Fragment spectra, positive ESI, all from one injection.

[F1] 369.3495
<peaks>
95.0851 [4] (C7H11+)
109.1009 [6] (C8H13+)
123.1167 [4] (C9H15+)
135.1167 [11] (C10H15+)
147.1166 [13] (C11H15+)
149.1322 [6] (C11H17+)
161.1322 [14] (C12H17+)
175.1478 [6] (C13H19+)
189.1635 [5] (C14H21+)
203.1791 [4] (C15H23+)
215.1791 [5] (C16H23+)
233.2262 [4] (C17H29+)
243.2103 [6] (C18H27+)
257.2261 [5] (C19H29+)
259.2415 [5] (C19H31+)
273.2572 [3] (C20H33+ (C7H12 lost))
287.2729 [4] (C21H35+ (C6H10 lost))
369.3508 [100] (C27H45+ precursor)
</peaks>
The ion is C27H45+. Likely class: Steroids and steroid derivatives. RT 1667 s.

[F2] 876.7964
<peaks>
95.0850 [11] (C7H11+)
109.1009 [8] (C8H13+)
121.1015 [6] (C9H13+)
123.1160 [4]
135.1164 [6] (C10H15+)
149.1328 [4] (C11H17+)
239.8895 [3]
247.2398 [3]
265.2515 [16] (C18H33O+)
313.2739 [4]
363.0561 [3]
535.3267 [3]
577.5178 [100] (C37H69O4+)
603.5338 [46] (C39H71O4+)
706.2491 [3]
798.6221 [3]
816.6354 [3]
851.3534 [3]
</peaks>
triacylglycerol; TG 52:2; C55H102O6; [M+NH4]+. Only the total of carbons and double bonds is known. RT 1668 s.

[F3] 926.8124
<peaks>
91.0538 [19] (C7H7+)
95.0851 [25] (C7H11+)
105.0695 [17] (C8H9+)
109.1009 [15] (C8H13+)
119.0853 [21] (C9H11+)
121.1009 [17] (C9H13+)
131.0854 [12] (C10H11+)
133.1010 [20] (C10H13+)
135.1165 [12] (C10H15+)
203.1790 [38] (C15H23+)
265.2522 [12] (C18H33O+)
269.2260 [20] (C20H29+)
287.2362 [12] (C20H31O+)
339.2889 [33] (C21H39O3+)
341.3042 [33] (C21H41O3+)
605.5491 [100] (C39H73O4+)
625.5185 [25] (C41H69O4+)
627.5341 [26] (C41H71O4+)
</peaks>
Level 3: TG 56:5 | C59H104O6 | [M+NH4]+. RT 1669 s.

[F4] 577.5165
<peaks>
93.0694 [6] (C7H9+)
95.0850 [58] (C7H11+)
97.1007 [26] (C7H13+)
107.0851 [7] (C8H11+)
109.1008 [42] (C8H13+)
111.1165 [11] (C8H15+)
121.1009 [22] (C9H13+)
123.1165 [21] (C9H15+)
135.1166 [25] (C10H15+)
137.1322 [10] (C10H17+)
149.1321 [12] (C11H17+)
151.1478 [7] (C11H19+)
163.1478 [5] (C12H19+)
165.1633 [6] (C12H21+)
239.2365 [15] (C16H31O+)
247.2416 [11] (C18H31+)
265.2520 [23] (C18H33O+)
577.5181 [100] (C37H69O4+ precursor)
</peaks>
The ion is C37H69O4+. Likely class: Glycerolipids. RT 1672 s.

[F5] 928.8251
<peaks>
95.0850 [25] (C7H11+)
97.1007 [10] (C7H13+)
107.0852 [6] (C8H11+)
109.1008 [17] (C8H13+)
121.1008 [16] (C9H13+)
123.1165 [11] (C9H15+)
135.1166 [17] (C10H15+)
137.1322 [7] (C10H17+)
149.1321 [8] (C11H17+)
247.2416 [7] (C18H31+)
263.2363 [8] (C18H31O+)
265.2520 [19] (C18H33O+)
293.2830 [8] (C20H37O+)
339.2885 [6] (C21H39O3+)
601.5180 [48] (C39H69O4+)
603.5339 [35] (C39H71O4+)
629.5486 [100] (C41H73O4+)
631.5648 [50] (C41H75O4+)
</peaks>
Level 3: TG 56:4 | C59H106O6 | [M+NH4]+. RT 1674 s.

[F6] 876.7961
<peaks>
95.0851 [9] (C7H11+)
97.1007 [4] (C7H13+)
109.1008 [8] (C8H13+)
111.1165 [3]
121.1008 [6] (C9H13+)
123.1166 [4] (C9H15+)
135.1166 [5] (C10H15+)
137.1322 [2]
149.1322 [3]
239.2366 [5] (C16H31O+)
247.2415 [5] (C18H31+)
265.2520 [14] (C18H33O+)
339.2888 [3]
575.5030 [4] (C37H67O4+)
577.5181 [100] (C37H69O4+)
579.5309 [4]
603.5338 [54] (C39H71O4+)
</peaks>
[M+NH4]+ of TG 52:2, C55H102O6 (rule-based lipid annotation). Sum composition; the individual chains are not resolved. RT 1676 s.

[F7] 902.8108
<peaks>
95.0850 [11] (C7H11+)
97.1007 [5] (C7H13+)
109.1008 [8] (C8H13+)
111.1164 [3]
121.1008 [7] (C9H13+)
123.1165 [4] (C9H15+)
135.1165 [7] (C10H15+)
149.1320 [4] (C11H17+)
247.2412 [5] (C18H31+)
263.2360 [4]
265.2519 [15] (C18H33O+)
339.2887 [4] (C21H39O3+)
575.5018 [3]
577.5187 [5] (C37H69O4+)
601.5181 [22] (C39H69O4+)
603.5336 [100] (C39H71O4+)
605.5483 [24] (C39H73O4+)
629.5480 [7] (C41H73O4+)
</peaks>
Level 3: TG 54:3 | C57H104O6 | [M+NH4]+. RT 1676 s.

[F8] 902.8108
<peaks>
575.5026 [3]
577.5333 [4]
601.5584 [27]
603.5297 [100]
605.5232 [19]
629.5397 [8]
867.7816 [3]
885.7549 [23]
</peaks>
[M+NH4]+ of TG 54:3, C57H104O6 (rule-based lipid annotation). Sum composition; the individual chains are not resolved. RT 1676 s.

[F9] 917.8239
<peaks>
95.0851 [19] (C7H11+)
97.1008 [9] (C7H13+)
109.1007 [9] (C8H13+)
121.1009 [7] (C9H13+)
123.1169 [7] (C9H15+)
135.1165 [12] (C10H15+)
149.1320 [6] (C11H17+)
265.2528 [15] (C18H33O+)
266.2571 [7]
592.5386 [12]
602.5195 [7]
603.5355 [18] (C39H71O4+)
604.5366 [35]
617.5485 [41] (C40H73O4+)
618.5522 [100]
620.5679 [13]
629.5566 [7]
630.5510 [10]
</peaks>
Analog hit: TG 53:3 | [M+NH4]+ | delta +29.0265 | +CH3N. Likely C57H105NO6, observed as [M+NH4]+. The scaffold is a hypothesis. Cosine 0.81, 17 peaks. RT 1681 s.

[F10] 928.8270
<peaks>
95.0851 [31] (C7H11+)
97.1007 [12] (C7H13+)
109.1009 [22] (C8H13+)
121.1009 [20] (C9H13+)
123.1167 [13] (C9H15+)
135.1167 [18] (C10H15+)
163.1479 [11] (C12H19+)
265.2522 [21] (C18H33O+)
289.2524 [15] (C20H33O+)
339.2890 [13] (C21H39O3+)
577.5184 [13] (C37H69O4+)
601.5187 [23] (C39H69O4+)
603.5344 [30] (C39H71O4+)
605.5491 [58] (C39H73O4+)
627.5341 [55] (C41H71O4+)
629.5490 [100] (C41H73O4+)
631.5653 [43] (C41H75O4+)
655.5643 [15] (C43H75O4+)
</peaks>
triacylglycerol; TG 56:4; C59H106O6; [M+NH4]+. RT 1682 s.

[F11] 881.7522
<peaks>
95.0851 [1] (C7H11+)
109.1010 [1] (C8H13+)
239.2367 [1] (C16H31O+)
265.2523 [1] (C18H33O+)
575.5033 [2] (C37H67O4+)
577.5185 [13] (C37H69O4+)
578.5225 [3]
579.5335 [2]
597.4852 [3] (C37H66NaO4+)
598.4853 [1]
599.5007 [15]
600.5039 [3]
601.5162 [2]
603.5342 [10] (C39H71O4+)
604.5358 [2]
625.5160 [11] (C39H70NaO4+)
626.5196 [3]
881.7559 [100] (C55H102NaO6+ precursor)
</peaks>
Ion C55H102NaO6+, likely [M+Na]+ of C55H102O6; structure open. Likely class: Glycerolipids. RT 1683 s.

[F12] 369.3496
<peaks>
95.0852 [4] (C7H11+)
109.1010 [5] (C8H13+)
123.1167 [4] (C9H15+)
135.1168 [11] (C10H15+)
147.1167 [13] (C11H15+)
149.1323 [6] (C11H17+)
161.1323 [14] (C12H17+)
175.1479 [7] (C13H19+)
189.1637 [5] (C14H21+)
203.1793 [4] (C15H23+)
215.1792 [5] (C16H23+)
233.2263 [4] (C17H29+)
243.2105 [6] (C18H27+)
257.2262 [5] (C19H29+)
259.2417 [5] (C19H31+)
273.2574 [3] (C20H33+ (C7H12 lost))
287.2730 [4] (C21H35+ (C6H10 lost))
369.3510 [100] (C27H45+ precursor)
</peaks>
The ion is C27H45+. RT 1685 s.

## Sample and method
Source: Homo sapiens
Instrument: LTQ Velos ETD
Sample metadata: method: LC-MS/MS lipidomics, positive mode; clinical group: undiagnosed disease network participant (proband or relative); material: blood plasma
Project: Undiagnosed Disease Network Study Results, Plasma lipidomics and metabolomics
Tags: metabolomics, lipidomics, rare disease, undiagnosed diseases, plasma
